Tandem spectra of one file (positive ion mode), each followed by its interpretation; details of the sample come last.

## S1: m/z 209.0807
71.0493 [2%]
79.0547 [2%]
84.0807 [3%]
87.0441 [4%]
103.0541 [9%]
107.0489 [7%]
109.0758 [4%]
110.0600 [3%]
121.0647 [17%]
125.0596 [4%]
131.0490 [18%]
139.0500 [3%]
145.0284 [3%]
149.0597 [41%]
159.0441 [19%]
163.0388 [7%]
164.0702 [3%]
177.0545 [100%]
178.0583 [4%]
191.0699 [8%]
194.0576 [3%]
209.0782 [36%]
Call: Fragment formulas: 177.0545 C10H9O3+, 159.0441 C10H7O2+, 149.0597 C9H9O2+, 131.0490 C9H7O+. Ion formula C11H13O4+; adduct and structure open. Estimated probability 1.00. Elutes at 0.4 min.

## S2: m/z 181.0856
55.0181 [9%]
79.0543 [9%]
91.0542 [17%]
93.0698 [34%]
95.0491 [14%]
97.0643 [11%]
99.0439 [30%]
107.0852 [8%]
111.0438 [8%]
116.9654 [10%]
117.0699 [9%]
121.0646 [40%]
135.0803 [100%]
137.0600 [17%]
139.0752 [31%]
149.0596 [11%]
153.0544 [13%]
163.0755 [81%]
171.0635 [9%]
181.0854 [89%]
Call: Likely formula C10H12O3 ([M+H]+, ion C10H13O3+). Estimated probability 0.83. Elutes at 0.6 min.

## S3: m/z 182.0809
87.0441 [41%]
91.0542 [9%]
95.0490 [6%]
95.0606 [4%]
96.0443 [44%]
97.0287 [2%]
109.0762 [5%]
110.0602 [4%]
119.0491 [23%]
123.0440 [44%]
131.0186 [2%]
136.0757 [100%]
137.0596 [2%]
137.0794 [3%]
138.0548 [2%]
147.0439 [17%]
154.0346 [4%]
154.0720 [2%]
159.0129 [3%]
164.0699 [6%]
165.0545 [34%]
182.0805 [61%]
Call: Tentative: Tyrosine (C9H11NO3, [M+H]+), NC(Cc1ccc(O)cc1)C(=O)O, or a close isomer. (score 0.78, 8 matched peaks). Elutes at 0.3 min.

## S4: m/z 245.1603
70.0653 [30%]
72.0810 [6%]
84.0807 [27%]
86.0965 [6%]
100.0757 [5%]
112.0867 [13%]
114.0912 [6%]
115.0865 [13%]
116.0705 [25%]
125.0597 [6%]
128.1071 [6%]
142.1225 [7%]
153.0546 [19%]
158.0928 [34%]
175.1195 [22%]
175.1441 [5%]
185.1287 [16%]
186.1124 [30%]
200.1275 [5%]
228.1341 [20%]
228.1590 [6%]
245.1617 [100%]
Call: Likely formula C10H20N4O3 ([M+H]+, ion C10H21N4O3+). Estimated probability 0.93. Elutes at 0.4 min.

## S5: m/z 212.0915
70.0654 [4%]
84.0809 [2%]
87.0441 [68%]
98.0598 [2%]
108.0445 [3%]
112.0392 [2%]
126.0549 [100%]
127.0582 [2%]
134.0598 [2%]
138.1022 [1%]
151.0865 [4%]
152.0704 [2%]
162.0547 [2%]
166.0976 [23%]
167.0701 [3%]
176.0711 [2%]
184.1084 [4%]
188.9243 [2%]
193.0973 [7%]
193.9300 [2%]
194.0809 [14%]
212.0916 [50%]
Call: Likely formula C10H13NO4 ([M+H]+, ion C10H14NO4+). Estimated probability 0.89. Elutes at 0.4 min.
Chance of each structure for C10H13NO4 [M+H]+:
- 12% 4-(3-hydroxy-2-methyl-4-oxo-1-pyridinyl)butanoic acid, Cc1c(O)c(=O)ccn1CCCC(=O)O
- 4% 4-[5-hydroxy-2-(hydroxymethyl)pyridin-1-ium-1-yl]butanoate, O=C([O-])CCC[n+]1cc(O)ccc1CO
- 84% something else

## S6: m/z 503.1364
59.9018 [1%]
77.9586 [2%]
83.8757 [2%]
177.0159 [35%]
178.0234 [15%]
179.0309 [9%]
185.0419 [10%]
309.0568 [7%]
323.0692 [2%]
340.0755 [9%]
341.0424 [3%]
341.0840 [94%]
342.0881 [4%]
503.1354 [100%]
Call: Likely formula C19H28O14 ([M+Na]+, ion C19H28NaO14+). Estimated probability 0.99. Elutes at 0.4 min.
Chance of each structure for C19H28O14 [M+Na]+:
- 11% COc1cc(O)cc(OC2OC(CO)C(O)C(O)C2O)c1OC1OC(CO)C(O)C(O)C1O (in silico)
- 4% COc1c(OC2OC(CO)C(O)C(O)C2O)ccc(OC2OC(CO)C(O)C(O)C2O)c1O (in silico)
- 4% COc1cc(OC2OC(CO)C(O)C(O)C2O)cc(O)c1OC1OC(CO)C(O)C(O)C1O (in silico)
- 81% something else

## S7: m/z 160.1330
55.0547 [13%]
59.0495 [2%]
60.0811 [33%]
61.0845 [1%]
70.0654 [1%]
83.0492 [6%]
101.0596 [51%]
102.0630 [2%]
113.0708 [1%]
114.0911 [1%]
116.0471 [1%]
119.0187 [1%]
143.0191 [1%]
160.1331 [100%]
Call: Ion formula C8H18NO2+; adduct and structure open. Estimated probability 1.00. Elutes at 0.3 min.

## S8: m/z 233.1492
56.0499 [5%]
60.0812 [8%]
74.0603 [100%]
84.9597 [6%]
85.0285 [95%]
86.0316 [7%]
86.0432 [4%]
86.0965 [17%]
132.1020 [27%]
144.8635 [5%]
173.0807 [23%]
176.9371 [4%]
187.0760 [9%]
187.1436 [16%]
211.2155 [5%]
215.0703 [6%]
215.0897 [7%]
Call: Assigned ions: 132.1020 C6H14NO2+, 85.0285 C4H5O2+, 74.0603 C3H8NO+. Likely formula C10H20N2O4 ([M+H]+, ion C10H21N2O4+). Class: Carboxylic acids and derivatives. Estimated probability 0.98. Elutes at 0.6 min.

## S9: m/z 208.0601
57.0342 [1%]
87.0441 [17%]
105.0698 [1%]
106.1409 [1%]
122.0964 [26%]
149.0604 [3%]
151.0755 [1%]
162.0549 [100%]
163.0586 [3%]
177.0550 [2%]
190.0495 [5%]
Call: Fragment formulas: 190.0495 C10H8NO3+, 162.0549 C9H8NO2+, 87.0441 C4H7O2+. Likely formula C10H9NO4 ([M+H]+, ion C10H10NO4+). Estimated probability 0.95. Elutes at 0.6 min.
Chance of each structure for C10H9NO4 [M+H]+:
- 4% 2-(5,6-dihydroxy-1H-indol-3-yl)acetic acid, O=C(O)Cc1c[nH]c2cc(O)c(O)cc12
- 3% JS-1, O=C(O)C1Cc2cc(O)c(O)cc2C=N1
- 3% 6,7-dihydro-5H-[1,3]dioxolo[4,5-f]indole-6-carboxylic acid, O=C(O)C1Cc2cc3c(cc2N1)OCO3
- 90% something else

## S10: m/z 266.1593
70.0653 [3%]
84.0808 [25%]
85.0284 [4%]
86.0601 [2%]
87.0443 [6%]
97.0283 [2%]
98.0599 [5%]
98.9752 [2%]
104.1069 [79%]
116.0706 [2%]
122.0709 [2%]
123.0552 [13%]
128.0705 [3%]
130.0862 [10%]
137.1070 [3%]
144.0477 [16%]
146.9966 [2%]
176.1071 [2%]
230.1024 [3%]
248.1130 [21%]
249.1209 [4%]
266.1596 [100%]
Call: Likely formula C11H24NO6 ([M]+, ion C11H24NO6+). Estimated probability 0.93. Elutes at 0.3 min.
Chance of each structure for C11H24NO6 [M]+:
- 40% C[N+](C)(C)CCOC1OC(CO)C(O)C(O)C1O
- 60% something else

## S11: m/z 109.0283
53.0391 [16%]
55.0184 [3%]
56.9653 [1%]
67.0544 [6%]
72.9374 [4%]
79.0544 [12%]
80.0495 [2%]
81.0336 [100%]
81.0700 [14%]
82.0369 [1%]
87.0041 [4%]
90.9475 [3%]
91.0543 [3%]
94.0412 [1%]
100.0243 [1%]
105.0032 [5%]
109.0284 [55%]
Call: Main product ions: 81.0336 C5H5O+, 53.0391 C4H5+. Ion formula C6H5O2+; adduct and structure open. Estimated probability 1.00. Elutes at 0.5 min.
Chance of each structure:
- 27% 1,4-benzoquinone, O=C1C=CC(=O)C=C1 as [M+H]+
- 10% 5-Hydroxymethyl-2-furancarboxaldehyde, O=Cc1ccc(CO)o1 as [M+H-H2O]+
- 6% 1,2-Benzoquinone, O=C1C=CC=CC1=O as [M+H]+
- 57% something else

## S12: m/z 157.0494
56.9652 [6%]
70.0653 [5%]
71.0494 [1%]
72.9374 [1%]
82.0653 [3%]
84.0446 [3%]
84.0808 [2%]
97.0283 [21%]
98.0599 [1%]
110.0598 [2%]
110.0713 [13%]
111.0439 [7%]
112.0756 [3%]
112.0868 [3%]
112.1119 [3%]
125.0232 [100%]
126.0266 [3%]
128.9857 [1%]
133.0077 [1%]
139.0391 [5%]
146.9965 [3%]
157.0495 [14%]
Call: Likely formula C7H8O4 ([M+H]+, ion C7H9O4+). Estimated probability 0.96. Elutes at 0.4 min.

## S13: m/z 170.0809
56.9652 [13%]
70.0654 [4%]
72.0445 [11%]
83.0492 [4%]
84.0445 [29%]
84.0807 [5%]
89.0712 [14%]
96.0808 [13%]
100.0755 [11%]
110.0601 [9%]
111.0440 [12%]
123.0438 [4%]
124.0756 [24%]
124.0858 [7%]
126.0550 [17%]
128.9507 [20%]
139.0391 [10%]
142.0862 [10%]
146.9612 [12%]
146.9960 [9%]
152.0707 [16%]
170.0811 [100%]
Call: Main product ions: 126.0550 C6H8NO2+, 124.0756 C7H10NO+, 84.0445 C4H6NO+. Ion formula C8H12NO3+; adduct and structure open. Estimated probability 0.95. Elutes at 0.4 min.

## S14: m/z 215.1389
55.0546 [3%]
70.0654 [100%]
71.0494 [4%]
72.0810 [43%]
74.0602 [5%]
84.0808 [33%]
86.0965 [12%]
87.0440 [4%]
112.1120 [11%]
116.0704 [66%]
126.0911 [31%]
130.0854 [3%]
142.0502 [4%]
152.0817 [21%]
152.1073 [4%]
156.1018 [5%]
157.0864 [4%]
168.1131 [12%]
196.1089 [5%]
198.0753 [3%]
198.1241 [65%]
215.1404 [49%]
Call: Fragment formulas: 126.0911 C7H12NO+, 116.0704 C5H10NO2+, 86.0965 C5H12N+, 84.0808 C5H10N+, 72.0810 C4H10N+, 70.0654 C4H8N+. Likely formula C10H18N2O3 ([M+H]+, ion C10H19N2O3+). Estimated probability 0.94. Elutes at 0.4 min.

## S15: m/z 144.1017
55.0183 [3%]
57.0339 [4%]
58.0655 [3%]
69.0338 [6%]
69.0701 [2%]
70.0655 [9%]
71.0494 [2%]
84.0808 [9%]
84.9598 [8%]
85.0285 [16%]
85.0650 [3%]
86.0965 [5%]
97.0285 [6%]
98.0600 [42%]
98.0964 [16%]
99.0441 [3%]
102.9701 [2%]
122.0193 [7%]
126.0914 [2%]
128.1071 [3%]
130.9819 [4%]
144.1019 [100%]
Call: Ion formula C7H14NO2+; adduct and structure open. Estimated probability 0.98. Elutes at 0.4 min.

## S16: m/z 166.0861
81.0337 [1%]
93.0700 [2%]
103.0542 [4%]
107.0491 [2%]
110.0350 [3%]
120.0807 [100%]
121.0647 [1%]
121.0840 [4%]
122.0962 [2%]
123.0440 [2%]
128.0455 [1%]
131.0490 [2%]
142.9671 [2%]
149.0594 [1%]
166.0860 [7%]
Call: Ion formula C9H12NO2+; adduct and structure open. Class: Carboxylic acids and derivatives. Estimated probability 1.00. Elutes at 0.5 min.

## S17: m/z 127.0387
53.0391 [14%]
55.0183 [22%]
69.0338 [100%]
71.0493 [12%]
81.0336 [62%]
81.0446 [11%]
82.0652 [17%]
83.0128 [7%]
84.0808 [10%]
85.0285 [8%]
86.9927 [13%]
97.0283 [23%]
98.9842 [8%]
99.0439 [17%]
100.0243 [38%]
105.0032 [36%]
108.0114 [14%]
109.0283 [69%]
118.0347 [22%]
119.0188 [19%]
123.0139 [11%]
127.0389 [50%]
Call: Ion formula C6H7O3+; adduct and structure open. Estimated probability 1.00. Elutes at 0.3 min.

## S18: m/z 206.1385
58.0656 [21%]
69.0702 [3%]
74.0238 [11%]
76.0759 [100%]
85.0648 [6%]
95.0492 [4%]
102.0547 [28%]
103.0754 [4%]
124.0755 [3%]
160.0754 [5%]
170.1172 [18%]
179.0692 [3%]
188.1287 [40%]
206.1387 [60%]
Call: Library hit: Dexpanthenol; C9H19NO4; [M+H]+; CC(C)(CO)C(O)C(=O)NCCCO. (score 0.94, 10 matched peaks). Elutes at 0.6 min.

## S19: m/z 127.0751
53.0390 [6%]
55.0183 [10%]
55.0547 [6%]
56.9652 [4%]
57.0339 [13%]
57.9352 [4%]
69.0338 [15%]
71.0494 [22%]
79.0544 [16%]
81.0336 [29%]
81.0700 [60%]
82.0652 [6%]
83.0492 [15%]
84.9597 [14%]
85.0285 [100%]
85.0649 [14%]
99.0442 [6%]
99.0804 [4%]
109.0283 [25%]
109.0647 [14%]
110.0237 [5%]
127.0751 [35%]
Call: Main product ions: 85.0285 C4H5O2+, 81.0700 C6H9+, 81.0336 C5H5O+. Ion formula C7H11O2+; adduct and structure open. Estimated probability 1.00. Elutes at 0.6 min.

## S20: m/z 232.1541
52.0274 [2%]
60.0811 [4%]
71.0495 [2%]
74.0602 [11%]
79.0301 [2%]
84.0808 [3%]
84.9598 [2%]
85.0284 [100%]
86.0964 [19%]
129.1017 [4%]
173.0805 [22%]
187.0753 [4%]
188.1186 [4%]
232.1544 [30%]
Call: Fragments are those of a acylcarnitine. Mass fits CAR 4:0, C11H21NO4, as [M+H]+. Elutes at 0.6 min.

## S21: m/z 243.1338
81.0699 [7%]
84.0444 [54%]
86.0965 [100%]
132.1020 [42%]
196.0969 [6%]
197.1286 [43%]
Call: Ion formula C11H19N2O4+; adduct and structure open. Estimated probability 1.00. Elutes at 0.7 min.

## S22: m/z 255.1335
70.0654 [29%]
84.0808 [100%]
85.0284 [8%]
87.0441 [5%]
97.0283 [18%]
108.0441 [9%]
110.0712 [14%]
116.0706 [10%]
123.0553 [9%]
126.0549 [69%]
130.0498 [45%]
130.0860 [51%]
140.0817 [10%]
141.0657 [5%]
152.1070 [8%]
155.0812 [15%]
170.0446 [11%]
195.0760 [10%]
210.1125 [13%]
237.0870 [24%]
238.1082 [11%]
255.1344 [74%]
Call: Best ion formula, uncertain: C12H19N2O4+. Estimated probability 0.76. Elutes at 0.3 min.
Chance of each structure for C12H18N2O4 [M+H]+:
- 17% Pyridosine, Cc1cc(=O)c(O)cn1CCCCC(N)C(=O)O
- 6% Furosine, NC(CCCCNCC(=O)c1ccco1)C(=O)O
- 77% something else

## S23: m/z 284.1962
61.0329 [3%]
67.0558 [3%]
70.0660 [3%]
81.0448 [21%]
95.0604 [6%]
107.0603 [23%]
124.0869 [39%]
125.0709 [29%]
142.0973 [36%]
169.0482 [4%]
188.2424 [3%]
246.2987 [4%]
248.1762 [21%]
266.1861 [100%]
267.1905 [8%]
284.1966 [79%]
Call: Likely formula C14H25N3O3 ([M+H]+, ion C14H26N3O3+). Estimated probability 0.99. Elutes at 0.7 min.
Chance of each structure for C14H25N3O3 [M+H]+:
- 7% CCCCCC(O)CC(=O)NC(CO)Cc1cnc[nH]1 (in silico)
- 3% CCC(O)CCCCC(=O)NC(CO)Cc1cnc[nH]1 (in silico)
- 3% O=C(CCCCCCCO)NC(CO)Cc1cnc[nH]1 (in silico)
- 87% something else

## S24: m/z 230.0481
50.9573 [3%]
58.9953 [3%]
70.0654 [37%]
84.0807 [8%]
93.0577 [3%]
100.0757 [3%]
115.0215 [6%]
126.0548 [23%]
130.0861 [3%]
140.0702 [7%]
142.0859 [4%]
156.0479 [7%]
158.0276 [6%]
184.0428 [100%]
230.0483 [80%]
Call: Fragment formulas: 184.0428 C8H10NO2S+, 126.0548 C6H8NO2+, 70.0654 C4H8N+. Ion formula C9H12NO4S+; adduct and structure open. Estimated probability 0.92. Elutes at 0.6 min.

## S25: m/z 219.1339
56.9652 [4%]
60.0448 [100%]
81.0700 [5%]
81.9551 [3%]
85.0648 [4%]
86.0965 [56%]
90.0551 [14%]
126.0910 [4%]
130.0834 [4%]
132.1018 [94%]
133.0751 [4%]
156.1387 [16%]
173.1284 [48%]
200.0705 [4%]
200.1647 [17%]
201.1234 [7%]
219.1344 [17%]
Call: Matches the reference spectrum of Serylleucine. Formula C9H18N2O4, ion [M+H]+, structure CC(C)CC(NC(=O)C(N)CO)C(=O)O. Regioisomers cannot be ruled out by MS2. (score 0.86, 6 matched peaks). Elutes at 0.5 min.

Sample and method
Source: Homo sapiens
MS platform: Q Exactive
Preparation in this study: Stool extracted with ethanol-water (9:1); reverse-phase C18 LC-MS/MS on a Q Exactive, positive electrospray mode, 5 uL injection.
Treatment: sleep restriction/sleep loss
Method: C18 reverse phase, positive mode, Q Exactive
Material: stool
Time: visit 2
Extract: ethanol-water (9:1)
Study: ONR Primary - Stool
